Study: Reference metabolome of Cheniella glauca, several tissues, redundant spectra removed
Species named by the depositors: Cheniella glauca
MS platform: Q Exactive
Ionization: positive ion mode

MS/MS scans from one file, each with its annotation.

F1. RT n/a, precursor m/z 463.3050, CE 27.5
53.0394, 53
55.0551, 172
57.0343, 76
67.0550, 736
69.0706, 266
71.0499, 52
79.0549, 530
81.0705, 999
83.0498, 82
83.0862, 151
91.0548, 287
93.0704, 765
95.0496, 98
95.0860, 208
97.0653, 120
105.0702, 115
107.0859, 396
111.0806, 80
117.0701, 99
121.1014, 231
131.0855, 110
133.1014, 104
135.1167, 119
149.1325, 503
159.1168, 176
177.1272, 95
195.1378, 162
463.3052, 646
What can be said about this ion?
The ion is C27H43O6+.
Peaks:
- m/z 53.0394 C4H5+
- m/z 55.0551 C4H7+
- m/z 57.0343 C3H5O+
- m/z 67.0550 C5H7+
- m/z 69.0706 C5H9+
- m/z 71.0499 C4H7O+
- m/z 79.0549 C6H7+
- m/z 81.0705 C6H9+
- m/z 83.0498 C5H7O+
- m/z 83.0862 C6H11+
- m/z 91.0548 C7H7+
- m/z 93.0704 C7H9+
- m/z 95.0496 C6H7O+
- m/z 95.0860 C7H11+
- m/z 97.0653 C6H9O+
- m/z 105.0702 C8H9+
- m/z 107.0859 C8H11+
- m/z 111.0806 C7H11O+
- m/z 117.0701 C9H9+
- m/z 121.1014 C9H13+
- m/z 131.0855 C10H11+
- m/z 133.1014 C10H13+
- m/z 135.1167 C10H15+
- m/z 149.1325 C11H17+
- m/z 159.1168 C12H15+
- m/z 177.1272 C12H17O+
- m/z 195.1378 C12H19O2+
- m/z 463.3052 C27H43O6+ precursor

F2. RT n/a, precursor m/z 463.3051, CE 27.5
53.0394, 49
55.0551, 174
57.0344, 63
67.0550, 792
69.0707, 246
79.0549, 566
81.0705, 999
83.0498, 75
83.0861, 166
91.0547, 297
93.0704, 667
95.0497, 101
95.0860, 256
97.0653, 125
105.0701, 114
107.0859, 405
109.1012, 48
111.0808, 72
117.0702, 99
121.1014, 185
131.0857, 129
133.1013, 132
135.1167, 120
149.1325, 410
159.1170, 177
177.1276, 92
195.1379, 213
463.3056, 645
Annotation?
The ion is C27H43O6+.
Peaks:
- m/z 53.0394 C4H5+
- m/z 55.0551 C4H7+
- m/z 57.0344 C3H5O+
- m/z 67.0550 C5H7+
- m/z 69.0707 C5H9+
- m/z 79.0549 C6H7+
- m/z 81.0705 C6H9+
- m/z 83.0498 C5H7O+
- m/z 83.0861 C6H11+
- m/z 91.0547 C7H7+
- m/z 93.0704 C7H9+
- m/z 95.0497 C6H7O+
- m/z 95.0860 C7H11+
- m/z 97.0653 C6H9O+
- m/z 105.0701 C8H9+
- m/z 107.0859 C8H11+
- m/z 109.1012 C8H13+
- m/z 111.0808 C7H11O+
- m/z 117.0702 C9H9+
- m/z 121.1014 C9H13+
- m/z 131.0857 C10H11+
- m/z 133.1013 C10H13+
- m/z 135.1167 C10H15+
- m/z 149.1325 C11H17+
- m/z 159.1170 C12H15+
- m/z 177.1276 C12H17O+
- m/z 195.1379 C12H19O2+
- m/z 463.3056 C27H43O6+ precursor

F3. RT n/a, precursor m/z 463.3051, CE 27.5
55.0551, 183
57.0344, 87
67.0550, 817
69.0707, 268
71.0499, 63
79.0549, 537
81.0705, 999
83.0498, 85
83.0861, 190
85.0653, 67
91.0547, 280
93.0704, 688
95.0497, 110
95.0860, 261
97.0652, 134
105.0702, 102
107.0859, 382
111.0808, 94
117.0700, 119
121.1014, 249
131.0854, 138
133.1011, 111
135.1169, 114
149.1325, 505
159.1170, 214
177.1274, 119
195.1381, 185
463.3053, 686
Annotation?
The ion is C27H43O6+.
Peaks:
- m/z 55.0551 C4H7+
- m/z 57.0344 C3H5O+
- m/z 67.0550 C5H7+
- m/z 69.0707 C5H9+
- m/z 71.0499 C4H7O+
- m/z 79.0549 C6H7+
- m/z 81.0705 C6H9+
- m/z 83.0498 C5H7O+
- m/z 83.0861 C6H11+
- m/z 85.0653 C5H9O+
- m/z 91.0547 C7H7+
- m/z 93.0704 C7H9+
- m/z 95.0497 C6H7O+
- m/z 95.0860 C7H11+
- m/z 97.0652 C6H9O+
- m/z 105.0702 C8H9+
- m/z 107.0859 C8H11+
- m/z 111.0808 C7H11O+
- m/z 117.0700 C9H9+
- m/z 121.1014 C9H13+
- m/z 131.0854 C10H11+
- m/z 133.1011 C10H13+
- m/z 135.1169 C10H15+
- m/z 149.1325 C11H17+
- m/z 159.1170 C12H15+
- m/z 177.1274 C12H17O+
- m/z 195.1381 C12H19O2+
- m/z 463.3053 C27H43O6+ precursor

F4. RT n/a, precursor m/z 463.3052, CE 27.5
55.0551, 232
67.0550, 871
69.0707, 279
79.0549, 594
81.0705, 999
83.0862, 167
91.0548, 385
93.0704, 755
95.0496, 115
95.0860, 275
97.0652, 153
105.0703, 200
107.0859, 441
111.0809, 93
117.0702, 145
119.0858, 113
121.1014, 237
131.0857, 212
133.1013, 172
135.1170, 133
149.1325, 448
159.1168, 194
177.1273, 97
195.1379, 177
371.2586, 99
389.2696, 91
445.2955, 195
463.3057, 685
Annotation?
The ion is C27H43O6+.
Peaks:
- m/z 55.0551 C4H7+
- m/z 67.0550 C5H7+
- m/z 69.0707 C5H9+
- m/z 79.0549 C6H7+
- m/z 81.0705 C6H9+
- m/z 83.0862 C6H11+
- m/z 91.0548 C7H7+
- m/z 93.0704 C7H9+
- m/z 95.0496 C6H7O+
- m/z 95.0860 C7H11+
- m/z 97.0652 C6H9O+
- m/z 105.0703 C8H9+
- m/z 107.0859 C8H11+
- m/z 111.0809 C7H11O+
- m/z 117.0702 C9H9+
- m/z 119.0858 C9H11+
- m/z 121.1014 C9H13+
- m/z 131.0857 C10H11+
- m/z 133.1013 C10H13+
- m/z 135.1170 C10H15+
- m/z 149.1325 C11H17+
- m/z 159.1168 C12H15+
- m/z 177.1273 C12H17O+
- m/z 195.1379 C12H19O2+
- m/z 371.2586 C24H35O3+
- m/z 389.2696 C24H37O4+
- m/z 445.2955 C27H41O5+
- m/z 463.3057 C27H43O6+ precursor

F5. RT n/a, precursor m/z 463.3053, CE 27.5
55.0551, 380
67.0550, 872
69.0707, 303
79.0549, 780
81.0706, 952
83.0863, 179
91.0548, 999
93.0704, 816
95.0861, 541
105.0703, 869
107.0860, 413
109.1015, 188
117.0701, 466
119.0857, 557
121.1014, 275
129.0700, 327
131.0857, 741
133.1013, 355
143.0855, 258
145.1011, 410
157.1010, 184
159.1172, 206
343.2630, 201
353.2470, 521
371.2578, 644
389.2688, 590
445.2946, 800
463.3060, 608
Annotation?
The ion is C27H43O6+.
Peaks:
- m/z 55.0551 C4H7+
- m/z 67.0550 C5H7+
- m/z 69.0707 C5H9+
- m/z 79.0549 C6H7+
- m/z 81.0706 C6H9+
- m/z 83.0863 C6H11+
- m/z 91.0548 C7H7+
- m/z 93.0704 C7H9+
- m/z 95.0861 C7H11+
- m/z 105.0703 C8H9+
- m/z 107.0860 C8H11+
- m/z 109.1015 C8H13+
- m/z 117.0701 C9H9+
- m/z 119.0857 C9H11+
- m/z 121.1014 C9H13+
- m/z 129.0700 C10H9+
- m/z 131.0857 C10H11+
- m/z 133.1013 C10H13+
- m/z 143.0855 C11H11+
- m/z 145.1011 C11H13+
- m/z 157.1010 C12H13+
- m/z 159.1172 C12H15+
- m/z 343.2630 C23H35O2+
- m/z 353.2470 C24H33O2+
- m/z 371.2578 C24H35O3+
- m/z 389.2688 C24H37O4+
- m/z 445.2946 C27H41O5+
- m/z 463.3060 C27H43O6+ precursor

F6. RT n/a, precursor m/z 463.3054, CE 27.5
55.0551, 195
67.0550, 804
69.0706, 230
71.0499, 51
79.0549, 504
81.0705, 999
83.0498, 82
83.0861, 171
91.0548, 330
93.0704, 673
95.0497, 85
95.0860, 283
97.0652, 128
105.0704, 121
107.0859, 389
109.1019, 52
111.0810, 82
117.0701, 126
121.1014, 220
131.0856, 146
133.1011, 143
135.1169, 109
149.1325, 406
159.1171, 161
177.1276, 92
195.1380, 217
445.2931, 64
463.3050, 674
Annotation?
The ion is C27H43O6+.
Peaks:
- m/z 55.0551 C4H7+
- m/z 67.0550 C5H7+
- m/z 69.0706 C5H9+
- m/z 71.0499 C4H7O+
- m/z 79.0549 C6H7+
- m/z 81.0705 C6H9+
- m/z 83.0498 C5H7O+
- m/z 83.0861 C6H11+
- m/z 91.0548 C7H7+
- m/z 93.0704 C7H9+
- m/z 95.0497 C6H7O+
- m/z 95.0860 C7H11+
- m/z 97.0652 C6H9O+
- m/z 105.0704 C8H9+
- m/z 107.0859 C8H11+
- m/z 109.1019 C8H13+
- m/z 111.0810 C7H11O+
- m/z 117.0701 C9H9+
- m/z 121.1014 C9H13+
- m/z 131.0856 C10H11+
- m/z 133.1011 C10H13+
- m/z 135.1169 C10H15+
- m/z 149.1325 C11H17+
- m/z 159.1171 C12H15+
- m/z 177.1276 C12H17O+
- m/z 195.1380 C12H19O2+
- m/z 463.3050 C27H43O6+ precursor

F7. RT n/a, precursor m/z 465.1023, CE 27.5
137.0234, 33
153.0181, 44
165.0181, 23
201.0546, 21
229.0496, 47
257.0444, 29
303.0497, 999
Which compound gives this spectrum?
The ion is C21H21O12+. Class: Flavonoids.
Peaks:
- m/z 153.0181 C7H5O4+
- m/z 229.0496 C13H9O4+
- m/z 303.0497 C15H11O7+

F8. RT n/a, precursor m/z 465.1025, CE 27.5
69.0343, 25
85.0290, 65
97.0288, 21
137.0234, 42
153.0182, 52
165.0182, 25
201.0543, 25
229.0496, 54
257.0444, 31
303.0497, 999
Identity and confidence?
[M+H]+, C21H20O12, O=c1c(OC2OC(CO)C(O)C(O)C2O)c(-c2ccc(O)c(O)c2)oc2cc(O)cc(O)c12, Hyperoside [level 2] Alternative with the same formula: Isoquercitroside (O=c1c(OC2OC(C(O)CO)C(O)C2O)c(-c2ccc(O)c(O)c2)oc2cc(O)cc(O)c12). Compound class: Phenylpropanoids and polyketides / Flavonoids.
Peaks:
- m/z 69.0343 C4H5O+
- m/z 85.0290 C4H5O2+
- m/z 97.0288 C5H5O2+
- m/z 137.0234 C7H5O3+
- m/z 153.0182 C7H5O4+
- m/z 165.0182 C8H5O4+
- m/z 201.0543 C12H9O3+
- m/z 229.0496 C13H9O4+
- m/z 257.0444 C14H9O5+
- m/z 303.0497 C15H11O7+

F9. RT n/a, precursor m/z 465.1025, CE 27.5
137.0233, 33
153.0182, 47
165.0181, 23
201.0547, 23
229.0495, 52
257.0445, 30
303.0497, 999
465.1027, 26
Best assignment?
The ion is C21H21O12+. Class: Flavonoids.
Peaks:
- m/z 153.0182 C7H5O4+
- m/z 229.0495 C13H9O4+
- m/z 303.0497 C15H11O7+
- m/z 465.1027 C21H21O12+ precursor

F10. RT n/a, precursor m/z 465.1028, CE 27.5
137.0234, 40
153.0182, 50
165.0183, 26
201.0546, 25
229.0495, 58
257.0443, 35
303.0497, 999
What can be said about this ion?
The ion is C21H21O12+. Class: Flavonoids.
Peaks:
- m/z 137.0234 C7H5O3+
- m/z 153.0182 C7H5O4+
- m/z 229.0495 C13H9O4+
- m/z 303.0497 C15H11O7+

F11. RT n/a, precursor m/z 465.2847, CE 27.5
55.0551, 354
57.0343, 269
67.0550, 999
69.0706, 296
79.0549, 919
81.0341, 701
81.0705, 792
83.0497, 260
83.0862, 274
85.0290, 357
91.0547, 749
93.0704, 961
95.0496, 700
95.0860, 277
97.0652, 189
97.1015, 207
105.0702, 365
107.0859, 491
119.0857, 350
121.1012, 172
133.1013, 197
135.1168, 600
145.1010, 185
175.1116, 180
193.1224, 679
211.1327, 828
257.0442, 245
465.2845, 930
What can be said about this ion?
The ion is C26H41O7+.
Peaks:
- m/z 55.0551 C4H7+
- m/z 57.0343 C3H5O+
- m/z 67.0550 C5H7+
- m/z 69.0706 C5H9+
- m/z 79.0549 C6H7+
- m/z 81.0341 C5H5O+
- m/z 81.0705 C6H9+
- m/z 83.0497 C5H7O+
- m/z 83.0862 C6H11+
- m/z 85.0290 C4H5O2+
- m/z 91.0547 C7H7+
- m/z 93.0704 C7H9+
- m/z 95.0496 C6H7O+
- m/z 95.0860 C7H11+
- m/z 97.0652 C6H9O+
- m/z 97.1015 C7H13+
- m/z 105.0702 C8H9+
- m/z 107.0859 C8H11+
- m/z 119.0857 C9H11+
- m/z 121.1012 C9H13+
- m/z 133.1013 C10H13+
- m/z 135.1168 C10H15+
- m/z 145.1010 C11H13+
- m/z 175.1116 C12H15O+
- m/z 193.1224 C12H17O2+
- m/z 211.1327 C12H19O3+
- m/z 465.2845 C26H41O7+ precursor

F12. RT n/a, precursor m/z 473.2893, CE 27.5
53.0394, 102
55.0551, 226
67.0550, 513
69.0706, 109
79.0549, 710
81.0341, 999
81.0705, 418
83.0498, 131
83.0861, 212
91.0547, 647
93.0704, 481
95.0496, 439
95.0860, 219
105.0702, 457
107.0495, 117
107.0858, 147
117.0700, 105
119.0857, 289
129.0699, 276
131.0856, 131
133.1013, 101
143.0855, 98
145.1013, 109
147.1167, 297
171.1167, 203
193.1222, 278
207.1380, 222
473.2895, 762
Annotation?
The ion is C28H41O6+.
Peaks:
- m/z 53.0394 C4H5+
- m/z 55.0551 C4H7+
- m/z 67.0550 C5H7+
- m/z 69.0706 C5H9+
- m/z 79.0549 C6H7+
- m/z 81.0341 C5H5O+
- m/z 81.0705 C6H9+
- m/z 83.0498 C5H7O+
- m/z 83.0861 C6H11+
- m/z 91.0547 C7H7+
- m/z 93.0704 C7H9+
- m/z 95.0496 C6H7O+
- m/z 95.0860 C7H11+
- m/z 105.0702 C8H9+
- m/z 107.0495 C7H7O+
- m/z 107.0858 C8H11+
- m/z 117.0700 C9H9+
- m/z 119.0857 C9H11+
- m/z 129.0699 C10H9+
- m/z 131.0856 C10H11+
- m/z 133.1013 C10H13+
- m/z 143.0855 C11H11+
- m/z 145.1013 C11H13+
- m/z 147.1167 C11H15+
- m/z 171.1167 C13H15+
- m/z 193.1222 C12H17O2+
- m/z 207.1380 C13H19O2+
- m/z 473.2895 C28H41O6+ precursor

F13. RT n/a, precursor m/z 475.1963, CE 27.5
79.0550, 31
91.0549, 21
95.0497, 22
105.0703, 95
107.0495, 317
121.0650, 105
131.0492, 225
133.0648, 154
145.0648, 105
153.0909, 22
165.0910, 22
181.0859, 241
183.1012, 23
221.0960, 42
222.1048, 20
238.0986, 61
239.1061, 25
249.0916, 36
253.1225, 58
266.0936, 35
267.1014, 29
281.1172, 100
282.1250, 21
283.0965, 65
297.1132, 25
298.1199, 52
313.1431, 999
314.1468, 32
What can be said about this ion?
Formula only (level 4): C25H30O9, [M+H]+.
Peaks:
- m/z 105.0703 C8H9+
- m/z 107.0495 C7H7O+
- m/z 121.0650 C8H9O+
- m/z 131.0492 C9H7O+
- m/z 133.0648 C9H9O+
- m/z 145.0648 C10H9O+
- m/z 181.0859 C10H13O3+
- m/z 221.0960 C16H13O+
- m/z 253.1225 C17H17O2+
- m/z 281.1172 C18H17O3+
- m/z 283.0965 C17H15O4+
- m/z 313.1431 C19H21O4+

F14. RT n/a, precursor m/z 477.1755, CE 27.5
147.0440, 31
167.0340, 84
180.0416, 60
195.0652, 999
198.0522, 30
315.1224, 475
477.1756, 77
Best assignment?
The ion is C24H29O10+. Class: Flavonoids.
Peaks:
- m/z 167.0340 C8H7O4+
- m/z 195.0652 C10H11O4+
- m/z 315.1224 C18H19O5+
- m/z 477.1756 C24H29O10+ precursor

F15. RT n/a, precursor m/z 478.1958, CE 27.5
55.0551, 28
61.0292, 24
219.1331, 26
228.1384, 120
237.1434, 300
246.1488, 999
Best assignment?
Unassigned.

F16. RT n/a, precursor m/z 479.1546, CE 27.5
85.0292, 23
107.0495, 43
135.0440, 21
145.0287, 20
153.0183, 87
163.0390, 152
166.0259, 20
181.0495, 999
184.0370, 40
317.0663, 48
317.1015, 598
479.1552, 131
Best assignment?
The ion is C23H27O11+. Class: Flavonoids.
Peaks:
- m/z 107.0495 C7H7O+
- m/z 153.0183 C7H5O4+
- m/z 163.0390 C9H7O3+
- m/z 181.0495 C9H9O4+
- m/z 317.0663 C16H13O7+
- m/z 317.1015 C17H17O6+
- m/z 479.1552 C23H27O11+ precursor

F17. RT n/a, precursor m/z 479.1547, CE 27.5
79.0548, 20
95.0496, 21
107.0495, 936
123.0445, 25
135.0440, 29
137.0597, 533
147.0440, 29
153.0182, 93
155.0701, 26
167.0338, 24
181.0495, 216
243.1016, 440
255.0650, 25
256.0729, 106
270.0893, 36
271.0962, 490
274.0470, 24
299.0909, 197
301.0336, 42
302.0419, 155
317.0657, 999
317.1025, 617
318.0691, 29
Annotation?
The ion is C23H27O11+.
Peaks:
- m/z 107.0495 C7H7O+
- m/z 137.0597 C8H9O2+
- m/z 153.0182 C7H5O4+
- m/z 181.0495 C9H9O4+
- m/z 243.1016 C15H15O3+
- m/z 256.0729 C15H12O4+•
- m/z 271.0962 C16H15O4+
- m/z 299.0909 C17H15O5+
- m/z 301.0336 C15H9O7+
- m/z 302.0419 C15H10O7+•
- m/z 317.0657 C16H13O7+
- m/z 317.1025 C17H17O6+

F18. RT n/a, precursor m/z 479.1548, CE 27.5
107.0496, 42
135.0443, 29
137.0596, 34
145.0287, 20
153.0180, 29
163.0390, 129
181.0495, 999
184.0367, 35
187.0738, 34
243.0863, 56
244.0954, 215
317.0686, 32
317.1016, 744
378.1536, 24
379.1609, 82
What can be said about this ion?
C23H27O11+; most likely C23H26O11 as [M+H]+. No structure assigned. Class: Flavonoids.
Peaks:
- m/z 107.0496 C7H7O+
- m/z 163.0390 C9H7O3+
- m/z 181.0495 C9H9O4+
- m/z 243.0863 C11H15O6+
- m/z 317.1016 C17H17O6+

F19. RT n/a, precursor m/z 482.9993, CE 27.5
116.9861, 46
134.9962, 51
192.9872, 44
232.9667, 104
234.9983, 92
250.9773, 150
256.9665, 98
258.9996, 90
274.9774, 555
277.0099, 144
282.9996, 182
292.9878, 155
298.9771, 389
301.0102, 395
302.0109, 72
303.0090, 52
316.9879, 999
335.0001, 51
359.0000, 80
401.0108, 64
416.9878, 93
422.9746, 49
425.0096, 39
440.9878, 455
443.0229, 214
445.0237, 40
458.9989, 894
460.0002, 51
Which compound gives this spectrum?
Not annotated.

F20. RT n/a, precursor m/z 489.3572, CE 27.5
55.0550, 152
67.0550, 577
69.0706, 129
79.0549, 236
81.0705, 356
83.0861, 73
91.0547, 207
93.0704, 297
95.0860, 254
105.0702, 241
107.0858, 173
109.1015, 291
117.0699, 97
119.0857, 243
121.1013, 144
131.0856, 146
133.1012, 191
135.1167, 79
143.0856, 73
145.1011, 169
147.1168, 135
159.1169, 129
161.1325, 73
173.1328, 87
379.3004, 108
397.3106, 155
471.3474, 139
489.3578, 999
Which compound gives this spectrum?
The ion is C30H49O5+.
Peaks:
- m/z 55.0550 C4H7+
- m/z 67.0550 C5H7+
- m/z 69.0706 C5H9+
- m/z 79.0549 C6H7+
- m/z 81.0705 C6H9+
- m/z 83.0861 C6H11+
- m/z 91.0547 C7H7+
- m/z 93.0704 C7H9+
- m/z 95.0860 C7H11+
- m/z 105.0702 C8H9+
- m/z 107.0858 C8H11+
- m/z 109.1015 C8H13+
- m/z 117.0699 C9H9+
- m/z 119.0857 C9H11+
- m/z 121.1013 C9H13+
- m/z 131.0856 C10H11+
- m/z 133.1012 C10H13+
- m/z 135.1167 C10H15+
- m/z 143.0856 C11H11+
- m/z 145.1011 C11H13+
- m/z 147.1168 C11H15+
- m/z 159.1169 C12H15+
- m/z 161.1325 C12H17+
- m/z 173.1328 C13H17+
- m/z 379.3004 C27H39O+
- m/z 397.3106 C27H41O2+
- m/z 471.3474 C30H47O4+
- m/z 489.3578 C30H49O5+ precursor

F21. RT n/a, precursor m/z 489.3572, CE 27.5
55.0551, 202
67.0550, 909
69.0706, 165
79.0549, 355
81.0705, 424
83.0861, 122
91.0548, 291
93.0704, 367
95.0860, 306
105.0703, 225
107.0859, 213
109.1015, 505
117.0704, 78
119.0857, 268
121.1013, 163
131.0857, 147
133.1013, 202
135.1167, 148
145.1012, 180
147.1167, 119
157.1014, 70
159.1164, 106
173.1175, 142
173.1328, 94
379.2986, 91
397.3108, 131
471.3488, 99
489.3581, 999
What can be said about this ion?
The ion is C30H49O5+.
Peaks:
- m/z 55.0551 C4H7+
- m/z 67.0550 C5H7+
- m/z 69.0706 C5H9+
- m/z 79.0549 C6H7+
- m/z 81.0705 C6H9+
- m/z 83.0861 C6H11+
- m/z 91.0548 C7H7+
- m/z 93.0704 C7H9+
- m/z 95.0860 C7H11+
- m/z 105.0703 C8H9+
- m/z 107.0859 C8H11+
- m/z 109.1015 C8H13+
- m/z 117.0704 C9H9+
- m/z 119.0857 C9H11+
- m/z 121.1013 C9H13+
- m/z 131.0857 C10H11+
- m/z 133.1013 C10H13+
- m/z 135.1167 C10H15+
- m/z 145.1012 C11H13+
- m/z 147.1167 C11H15+
- m/z 157.1014 C12H13+
- m/z 159.1164 C12H15+
- m/z 173.1175 C9H17O3+
- m/z 173.1328 C13H17+
- m/z 379.2986 C27H39O+
- m/z 397.3108 C27H41O2+
- m/z 489.3581 C30H49O5+ precursor

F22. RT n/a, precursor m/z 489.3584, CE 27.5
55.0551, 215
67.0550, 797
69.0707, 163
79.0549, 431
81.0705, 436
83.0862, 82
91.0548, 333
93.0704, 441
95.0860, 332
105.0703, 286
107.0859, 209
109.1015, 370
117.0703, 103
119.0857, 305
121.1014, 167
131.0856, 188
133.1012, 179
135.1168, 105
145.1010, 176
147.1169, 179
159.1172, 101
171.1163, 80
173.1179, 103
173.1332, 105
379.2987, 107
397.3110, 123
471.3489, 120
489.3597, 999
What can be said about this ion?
The ion is C30H49O5+.
Peaks:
- m/z 55.0551 C4H7+
- m/z 67.0550 C5H7+
- m/z 69.0707 C5H9+
- m/z 79.0549 C6H7+
- m/z 81.0705 C6H9+
- m/z 83.0862 C6H11+
- m/z 91.0548 C7H7+
- m/z 93.0704 C7H9+
- m/z 95.0860 C7H11+
- m/z 105.0703 C8H9+
- m/z 107.0859 C8H11+
- m/z 109.1015 C8H13+
- m/z 117.0703 C9H9+
- m/z 119.0857 C9H11+
- m/z 121.1014 C9H13+
- m/z 131.0856 C10H11+
- m/z 133.1012 C10H13+
- m/z 135.1168 C10H15+
- m/z 145.1010 C11H13+
- m/z 147.1169 C11H15+
- m/z 159.1172 C12H15+
- m/z 171.1163 C13H15+
- m/z 173.1179 C9H17O3+
- m/z 173.1332 C13H17+
- m/z 379.2987 C27H39O+
- m/z 397.3110 C27H41O2+
- m/z 489.3597 C30H49O5+ precursor
